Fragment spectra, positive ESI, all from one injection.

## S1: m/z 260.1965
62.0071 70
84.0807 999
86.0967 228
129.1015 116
Likely formula C12H25N3O3 ([M+H]+, ion C12H26N3O3+). Likely class: Carboxylic acids and derivatives. RT = 1027 s CE 50.
Fragment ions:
129.1015 C6H13N2O+
86.0967 C5H12N+
84.0807 C5H10N+

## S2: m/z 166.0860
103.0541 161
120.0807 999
[M+H]+, C9H11NO2, NC(Cc1ccccc1)C(=O)O, Phenylalanine [level 2]. RT = 1028 s CE 50.
Fragment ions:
120.0807 C8H10N+ (loss of CH2O2)
103.0541 C8H7+ (loss of CH5NO2)

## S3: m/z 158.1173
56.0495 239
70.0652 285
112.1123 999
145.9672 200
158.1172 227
Likely formula C8H15NO2 ([M+H]+, ion C8H16NO2+). Likely class: Carboxylic acids and derivatives. RT = 1027 s CE 50.
Fragment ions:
158.1172 C8H16NO2+ (precursor)
112.1123 C7H14N+ (loss of CH2O2)
70.0652 C4H8N+ (loss of C4H8O2)
56.0495 C3H6N+

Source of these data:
Instrument: Thermo Orbitrap Exploris 240
Run type: pooled QC
Sample: material: Bacterial cells
Title: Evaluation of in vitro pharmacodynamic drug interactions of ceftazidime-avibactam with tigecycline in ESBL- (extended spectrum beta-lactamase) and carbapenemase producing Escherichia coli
